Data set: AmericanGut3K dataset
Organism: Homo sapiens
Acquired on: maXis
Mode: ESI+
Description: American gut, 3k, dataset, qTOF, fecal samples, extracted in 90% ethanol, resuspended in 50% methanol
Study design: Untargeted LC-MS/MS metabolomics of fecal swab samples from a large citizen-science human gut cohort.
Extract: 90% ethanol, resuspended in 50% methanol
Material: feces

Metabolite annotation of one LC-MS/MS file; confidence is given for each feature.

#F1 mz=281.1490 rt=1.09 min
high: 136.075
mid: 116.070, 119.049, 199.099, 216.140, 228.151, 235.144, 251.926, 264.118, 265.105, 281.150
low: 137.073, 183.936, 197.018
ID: Likely formula C14H20N2O4 ([M+H]+, ion C14H21N2O4+). Class: Carboxylic acids and derivatives. Confidence 0.96.
Assigned peaks: m/z 116.070 C5H10NO2+; m/z 119.049 C8H7O+; m/z 136.075 C8H10NO+; m/z 235.144 C13H19N2O2+ (CH2O2 lost); m/z 281.150 C14H21N2O4+ (precursor)

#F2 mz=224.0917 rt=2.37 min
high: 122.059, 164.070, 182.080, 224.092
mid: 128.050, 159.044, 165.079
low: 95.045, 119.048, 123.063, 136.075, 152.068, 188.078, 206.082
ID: Likely formula C11H13NO4 ([M+H]+, ion C11H14NO4+). Class: Phenylpropanoic acids. Confidence 0.97.
Assigned peaks: m/z 122.059 C7H8NO+; m/z 128.050 C9H6N+ (C2H8O4 lost); m/z 159.044 C10H7O2+ (CH7NO2 lost); m/z 164.070 C9H10NO2+ (C2H4O2 lost); m/z 182.080 C9H12NO3+ (C2H2O lost); m/z 224.092 C11H14NO4+ (precursor)
Ranked candidates for C11H13NO4 [M+H]+: 3-(3-acetamido-4-hydroxyphenyl)propanoic acid, CC(=O)Nc1cc(CCC(=O)O)ccc1O, p=26%; not listed, p=74%

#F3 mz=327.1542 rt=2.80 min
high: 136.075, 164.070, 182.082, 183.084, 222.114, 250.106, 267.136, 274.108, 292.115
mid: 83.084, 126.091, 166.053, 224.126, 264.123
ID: Composition C15H23N2O6+; not identified further. Confidence 0.99.
Assigned peaks: m/z 126.091 C7H12NO+; m/z 136.075 C8H10NO+; m/z 164.070 C9H10NO2+; m/z 166.053 C11H6N2+•; m/z 182.082 C9H12NO3+; m/z 264.123 C14H18NO4+ (CH5NO2 lost); m/z 274.108 C15H16NO4+ (2 H2O + NH3 lost)

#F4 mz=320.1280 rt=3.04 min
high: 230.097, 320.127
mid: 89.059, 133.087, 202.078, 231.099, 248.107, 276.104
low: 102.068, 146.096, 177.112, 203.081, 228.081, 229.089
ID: Likely formula C20H17NO3 ([M+H]+, ion C20H18NO3+). Class: Pyridines and derivatives. Confidence 0.91.
Assigned peaks: m/z 202.078 C16H10+•; m/z 230.097 C17H12N+ (C3H6O3 lost); m/z 248.107 C17H14NO+ (C3H4O2 lost); m/z 320.127 C20H18NO3+ (precursor)

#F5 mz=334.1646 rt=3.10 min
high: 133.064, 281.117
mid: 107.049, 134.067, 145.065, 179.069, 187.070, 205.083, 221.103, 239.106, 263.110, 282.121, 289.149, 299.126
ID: Composition C18H24NO5+; not identified further. Confidence 0.99.
Assigned peaks: m/z 107.049 C7H7O+; m/z 133.064 C9H9O+; m/z 145.065 C10H9O+; m/z 179.069 C10H11O3+; m/z 239.106 C16H15O2+ (C2H9NO3 lost); m/z 281.117 C18H17O3+ (2 H2O + NH3 lost)

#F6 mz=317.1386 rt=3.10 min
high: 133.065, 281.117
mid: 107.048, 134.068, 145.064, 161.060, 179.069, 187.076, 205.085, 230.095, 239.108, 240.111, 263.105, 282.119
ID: Likely formula C18H20O5 ([M+H]+, ion C18H21O5+). Confidence 0.96.
Assigned peaks: m/z 133.065 C9H9O+; m/z 145.064 C10H9O+; m/z 161.060 C10H9O2+; m/z 179.069 C10H11O3+; m/z 187.076 C12H11O2+; m/z 281.117 C18H17O3+ (2 H2O lost)

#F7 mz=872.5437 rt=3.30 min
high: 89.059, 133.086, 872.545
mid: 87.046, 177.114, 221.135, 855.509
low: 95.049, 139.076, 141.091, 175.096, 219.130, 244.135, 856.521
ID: Composition C38H82NO20+; not identified further. Class: Organooxygen compounds. Confidence 0.97.
Assigned peaks: m/z 89.059 C4H9O2+; m/z 95.049 C6H7O+; m/z 133.086 C6H13O3+; m/z 139.076 C8H11O2+; m/z 141.091 C8H13O2+; m/z 175.096 C8H15O4+; m/z 177.114 C11H15NO+•; m/z 872.545 C38H82NO20+ (precursor)

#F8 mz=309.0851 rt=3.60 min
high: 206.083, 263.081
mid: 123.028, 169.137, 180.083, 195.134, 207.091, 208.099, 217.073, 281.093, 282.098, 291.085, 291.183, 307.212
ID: Unknown.
